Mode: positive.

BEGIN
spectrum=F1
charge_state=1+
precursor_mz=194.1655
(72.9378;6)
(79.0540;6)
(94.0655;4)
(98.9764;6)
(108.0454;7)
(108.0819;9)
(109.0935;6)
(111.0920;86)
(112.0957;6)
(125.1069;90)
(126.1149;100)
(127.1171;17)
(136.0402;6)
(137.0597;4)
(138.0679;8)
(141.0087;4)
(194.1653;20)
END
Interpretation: The ion is C11H20N3+. Elutes at 1.3 min.
Peaks: 79.0540 C6H7+; 94.0655 C6H8N+; 111.0920 C6H11N2+ loss of C5H9N; 125.1069 C7H13N2+ loss of C4H7N; 194.1653 C11H20N3+ precursor

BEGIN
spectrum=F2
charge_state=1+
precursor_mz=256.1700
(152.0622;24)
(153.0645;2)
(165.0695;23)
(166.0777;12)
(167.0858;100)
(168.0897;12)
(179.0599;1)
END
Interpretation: The ion is C17H22NO+. Elutes at 3.4 min.
Peaks: 167.0858 C13H11+ loss of C4H11NO

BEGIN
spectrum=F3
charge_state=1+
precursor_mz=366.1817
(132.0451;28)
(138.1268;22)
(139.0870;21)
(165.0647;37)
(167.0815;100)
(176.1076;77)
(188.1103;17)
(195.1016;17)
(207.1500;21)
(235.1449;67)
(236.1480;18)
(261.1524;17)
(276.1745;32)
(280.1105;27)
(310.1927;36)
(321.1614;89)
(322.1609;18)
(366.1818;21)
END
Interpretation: Level 3: C21H23N3O3 | [M+H]+ | Brevianamide A or isomer | CC1(C)C2CC34CCCN3C(=O)C2(CC12Nc1ccccc1C2=O)NC4=O. Elutes at 3.5 min.
Peaks: 132.0451 C8H6NO+; 138.1268 C9H16N+; 139.0870 C7H11N2O+; 165.0647 C8H9N2O2+; 167.0815 C8H11N2O2+; 176.1076 C11H14NO+; 207.1500 C12H19N2O+; 235.1449 C13H19N2O2+; 310.1927 C19H24N3O+ loss of C2O2; 321.1614 C20H21N2O2+ loss of CH3NO; 366.1818 C21H24N3O3+ precursor

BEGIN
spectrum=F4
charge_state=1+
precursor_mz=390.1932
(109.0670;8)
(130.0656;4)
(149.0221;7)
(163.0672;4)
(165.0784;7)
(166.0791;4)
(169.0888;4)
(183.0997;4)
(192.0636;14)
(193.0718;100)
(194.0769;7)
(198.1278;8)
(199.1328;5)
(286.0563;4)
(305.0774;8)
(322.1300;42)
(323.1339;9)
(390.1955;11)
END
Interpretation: [M+H]+ of C22H23N5O2. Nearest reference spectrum Roquefortine C, C=CC(C)(C)C12CC3C(O)=NC(=Cc4cnc[nH]4)C(=O)N3C1Nc1ccccc12; the fit is partial, so an isomer is as likely. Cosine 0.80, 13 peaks. Elutes at 3.5 min.
Peaks: 130.0656 C9H8N+; 193.0718 C8H9N4O2+; 198.1278 C14H16N+; 322.1300 C17H16N5O2+ loss of C5H8; 390.1955 C22H24N5O2+ precursor

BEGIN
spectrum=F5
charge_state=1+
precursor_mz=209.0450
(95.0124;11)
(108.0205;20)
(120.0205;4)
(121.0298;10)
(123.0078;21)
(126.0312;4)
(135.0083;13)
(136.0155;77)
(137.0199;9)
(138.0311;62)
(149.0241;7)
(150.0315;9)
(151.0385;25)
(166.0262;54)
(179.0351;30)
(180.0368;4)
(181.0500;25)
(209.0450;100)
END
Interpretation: The ion is C10H9O5+. Elutes at 3.7 min.
Peaks: 95.0124 C5H3O2+; 149.0241 C8H5O3+ loss of C2H4O2; 151.0385 C8H7O3+ loss of C2H2O2; 181.0500 C9H9O4+ loss of CO; 209.0450 C10H9O5+ precursor

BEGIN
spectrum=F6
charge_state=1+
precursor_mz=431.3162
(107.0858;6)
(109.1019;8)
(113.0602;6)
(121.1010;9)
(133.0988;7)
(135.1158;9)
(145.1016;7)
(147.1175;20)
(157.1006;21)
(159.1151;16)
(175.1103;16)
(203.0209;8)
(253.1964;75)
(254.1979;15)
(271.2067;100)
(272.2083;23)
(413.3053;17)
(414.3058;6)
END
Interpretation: Level 3: related to the [M+H]+ ion of diosgenin, CC1CCC2(OC1)OC1CC3C4CC=C5CC(O)CCC5(C)C4CCC3(C)C1C2C, with +O (+15.9949 Da). That gives C27H42O4 ([M+H]+). Likely change: an extra oxygen (hydroxylated or oxidized form). The link is tentative. Elutes at 3.8 min.
Peaks: 107.0858 C8H11+; 109.1019 C8H13+; 121.1010 C9H13+; 135.1158 C10H15+; 145.1016 C11H13+; 147.1175 C11H15+; 157.1006 C12H13+; 159.1151 C12H15+; 175.1103 C12H15O+; 253.1964 C19H25+; 271.2067 C19H27O+

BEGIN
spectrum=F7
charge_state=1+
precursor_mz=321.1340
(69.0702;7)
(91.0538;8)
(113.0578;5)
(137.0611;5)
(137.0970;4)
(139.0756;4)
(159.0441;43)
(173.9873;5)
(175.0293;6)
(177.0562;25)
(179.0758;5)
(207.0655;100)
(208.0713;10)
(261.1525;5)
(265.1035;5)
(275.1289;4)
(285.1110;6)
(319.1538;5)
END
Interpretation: Tentative: mycophenolic acid (C17H20O6, [M+H]+), CC(=CCc1c(O)c2c(c(C)c1OC)COC2=O)CCC(=O)O, or a close isomer. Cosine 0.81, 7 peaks. Elutes at 4.0 min.
Peaks: 159.0441 C10H7O2+; 207.0655 C11H11O4+; 275.1289 C16H19O4+ loss of CH2O2; 285.1110 C17H17O4+ loss of 2 H2O

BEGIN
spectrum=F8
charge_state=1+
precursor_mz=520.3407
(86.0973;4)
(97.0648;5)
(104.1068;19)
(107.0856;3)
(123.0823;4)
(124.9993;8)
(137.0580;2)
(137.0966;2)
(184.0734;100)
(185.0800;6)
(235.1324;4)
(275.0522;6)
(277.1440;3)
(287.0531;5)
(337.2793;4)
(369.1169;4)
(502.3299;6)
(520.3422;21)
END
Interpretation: Level 3: LPC 18:2 | C26H50NO7P | [M+H]+. Elutes at 4.9 min.
Peaks: 97.0648 C6H9O+; 104.1068 C5H14NO+; 124.9993 C2H6O4P+; 184.0734 C5H15NO4P+; 185.0800 C9H13O4+; 502.3299 C26H49NO6P+ loss of H2O; 520.3422 C26H51NO7P+ precursor

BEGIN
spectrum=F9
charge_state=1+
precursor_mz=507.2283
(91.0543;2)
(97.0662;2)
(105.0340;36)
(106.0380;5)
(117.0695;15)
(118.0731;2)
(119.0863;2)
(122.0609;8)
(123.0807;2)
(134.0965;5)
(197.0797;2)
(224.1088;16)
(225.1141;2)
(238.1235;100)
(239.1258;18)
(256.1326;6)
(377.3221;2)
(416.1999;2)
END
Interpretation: [M+H]+, C32H30N2O4, O=C(NC(COC(=O)C(Cc1ccccc1)NC(=O)c1ccccc1)Cc1ccccc1)c1ccccc1, Asperphenamate [level 2] A positional isomer or stereoisomer could give the same spectrum. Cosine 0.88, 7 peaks. Elutes at 5.0 min.
Peaks: 105.0340 C7H5O+ benzoyl; 117.0695 C9H9+; 122.0609 C7H8NO+ from *NC(=O)c1ccccc1; 134.0965 C9H12N+; 238.1235 C16H16NO+ from *CC(Cc1ccccc1)NC(=O)c1ccccc1; 256.1326 C16H18NO2+

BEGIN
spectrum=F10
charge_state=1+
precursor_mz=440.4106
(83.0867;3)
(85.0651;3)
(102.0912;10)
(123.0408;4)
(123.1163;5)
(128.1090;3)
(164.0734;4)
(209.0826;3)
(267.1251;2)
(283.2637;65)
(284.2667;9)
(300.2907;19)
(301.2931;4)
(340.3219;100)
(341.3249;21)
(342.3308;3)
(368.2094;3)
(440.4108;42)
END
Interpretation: C27H54NO3+; most likely C27H53NO3 as [M+H]+. No structure assigned. Elutes at 5.2 min.
Structure candidates for C27H53NO3 [M+H]+, most likely first: CCCCCCCCCCCCCCCC(=O)OCCN1C(C)(C)CC(O)CC1(C)C (in silico): 0.20; none of these: 0.80
Peaks: 102.0912 C5H12NO+; 123.1163 C9H15+; 283.2637 C18H35O2+; 300.2907 C18H38NO2+; 340.3219 C21H42NO2+; 440.4108 C27H54NO3+ precursor

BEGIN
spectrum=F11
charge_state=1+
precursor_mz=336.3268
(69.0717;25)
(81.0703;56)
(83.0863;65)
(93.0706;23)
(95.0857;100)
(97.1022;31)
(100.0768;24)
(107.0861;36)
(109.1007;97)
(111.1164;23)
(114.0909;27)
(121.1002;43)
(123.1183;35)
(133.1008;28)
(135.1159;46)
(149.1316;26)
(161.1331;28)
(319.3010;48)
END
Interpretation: C22H42NO+; most likely C22H41NO as [M+H]+. No structure assigned. Elutes at 6.5 min.
Peaks: 81.0703 C6H9+; 83.0863 C6H11+; 93.0706 C7H9+; 95.0857 C7H11+; 97.1022 C7H13+; 107.0861 C8H11+; 109.1007 C8H13+; 111.1164 C8H15+; 114.0909 C6H12NO+; 121.1002 C9H13+; 133.1008 C10H13+; 135.1159 C10H15+; 149.1316 C11H17+; 161.1331 C12H17+; 319.3010 C22H39O+ loss of NH3

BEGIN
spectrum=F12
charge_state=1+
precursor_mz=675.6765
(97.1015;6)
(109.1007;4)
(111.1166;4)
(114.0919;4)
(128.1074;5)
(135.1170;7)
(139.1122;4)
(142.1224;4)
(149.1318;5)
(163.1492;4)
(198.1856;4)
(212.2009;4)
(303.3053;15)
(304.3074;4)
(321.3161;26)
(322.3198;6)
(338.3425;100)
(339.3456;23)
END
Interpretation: The ion is C44H87N2O2+. Elutes at 6.8 min.
Peaks: 97.1015 C7H13+; 128.1074 C7H14NO+; 135.1170 C10H15+; 142.1224 C8H16NO+; 149.1318 C11H17+; 212.2009 C13H26NO+; 303.3053 C22H39+; 321.3161 C22H41O+; 338.3425 C22H44NO+

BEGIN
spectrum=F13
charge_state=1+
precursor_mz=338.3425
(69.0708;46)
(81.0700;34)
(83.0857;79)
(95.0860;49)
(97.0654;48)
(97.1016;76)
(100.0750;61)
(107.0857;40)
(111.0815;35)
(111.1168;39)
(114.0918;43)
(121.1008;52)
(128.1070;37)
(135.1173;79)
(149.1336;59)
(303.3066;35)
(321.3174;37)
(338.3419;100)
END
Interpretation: The ion is C22H44NO+. Likely class: Fatty Acyls. Elutes at 6.9 min.
Peaks: 69.0708 C5H9+; 81.0700 C6H9+; 83.0857 C6H11+; 95.0860 C7H11+; 97.0654 C6H9O+; 97.1016 C7H13+; 100.0750 C5H10NO+; 107.0857 C8H11+; 111.0815 C7H11O+; 111.1168 C8H15+; 114.0918 C6H12NO+; 121.1008 C9H13+; 128.1070 C7H14NO+; 135.1173 C10H15+; 338.3419 C22H44NO+ precursor

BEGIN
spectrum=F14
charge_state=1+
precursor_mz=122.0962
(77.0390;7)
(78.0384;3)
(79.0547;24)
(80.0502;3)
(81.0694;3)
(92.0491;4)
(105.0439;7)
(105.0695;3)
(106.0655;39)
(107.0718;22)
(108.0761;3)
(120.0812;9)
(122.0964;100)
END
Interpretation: C8H12N+; most likely C8H11N as [M+H]+. No structure assigned. Elutes at 7.2 min.
Structure candidates for C8H11N [M+H]+, most likely first: 2,4,6-Trimethylpyridine, Cc1cc(C)nc(C)c1: 0.21; 3,5-Xylidine, Cc1cc(C)cc(N)c1: 0.04; 2,3-Xylidine, Cc1cccc(N)c1C: 0.03; 2,4-Dimethylaniline, Cc1ccc(N)c(C)c1: 0.03; none of these: 0.69
Peaks: 77.0390 C6H5+ loss of C2H7N; 79.0547 C6H7+ loss of C2H5N; 80.0502 C5H6N+ loss of C3H6; 81.0694 C6H9+ loss of C2H3N; 92.0491 C6H6N+ loss of C2H6; 105.0695 C8H9+ loss of NH3; 106.0655 C7H8N+ loss of CH4; 122.0964 C8H12N+ precursor

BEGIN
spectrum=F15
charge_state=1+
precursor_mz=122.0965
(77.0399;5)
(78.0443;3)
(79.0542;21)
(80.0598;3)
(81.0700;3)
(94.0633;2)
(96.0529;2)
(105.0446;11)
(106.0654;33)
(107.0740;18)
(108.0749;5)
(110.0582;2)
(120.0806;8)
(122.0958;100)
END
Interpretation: C8H12N+; most likely C8H11N as [M+H]+. No structure assigned. Likely class: Pyridines and derivatives. Elutes at 7.6 min.
Structure candidates for C8H11N [M+H]+, most likely first: 2,4,6-Trimethylpyridine, Cc1cc(C)nc(C)c1: 0.38; 2,3,6-trimethylpyridine, Cc1ccc(C)c(C)n1: 0.04; none of these: 0.58
Peaks: 79.0542 C6H7+ loss of C2H5N; 81.0700 C6H9+ loss of C2H3N; 106.0654 C7H8N+ loss of CH4; 122.0958 C8H12N+ precursor

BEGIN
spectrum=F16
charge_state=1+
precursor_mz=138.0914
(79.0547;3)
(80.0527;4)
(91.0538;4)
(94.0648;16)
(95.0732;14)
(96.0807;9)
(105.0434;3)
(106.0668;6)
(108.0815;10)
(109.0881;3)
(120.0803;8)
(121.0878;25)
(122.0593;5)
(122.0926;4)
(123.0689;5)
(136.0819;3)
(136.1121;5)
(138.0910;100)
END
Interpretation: C8H12NO+; most likely C8H11NO as [M+H]+. No structure assigned. Elutes at 9.1 min.
Peaks: 79.0547 C6H7+ loss of C2H5NO; 91.0538 C7H7+ loss of CH5NO; 94.0648 C6H8N+ loss of C2H4O; 96.0807 C6H10N+ loss of C2H2O; 108.0815 C7H10N+ loss of CH2O; 120.0803 C8H10N+ loss of H2O; 122.0593 C7H8NO+ loss of CH4; 138.0910 C8H12NO+ precursor

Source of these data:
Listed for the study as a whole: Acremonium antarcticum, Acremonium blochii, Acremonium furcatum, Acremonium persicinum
Acquired on: impact HD
Preparation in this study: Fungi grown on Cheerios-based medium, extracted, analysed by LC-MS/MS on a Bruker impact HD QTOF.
This injection: method: LC-MS/MS, Bruker impact HD; medium: Cheerios-based medium
Study: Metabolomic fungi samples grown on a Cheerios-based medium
Keywords: Metabolomic, fungi, Microbes, Cheerios
Repository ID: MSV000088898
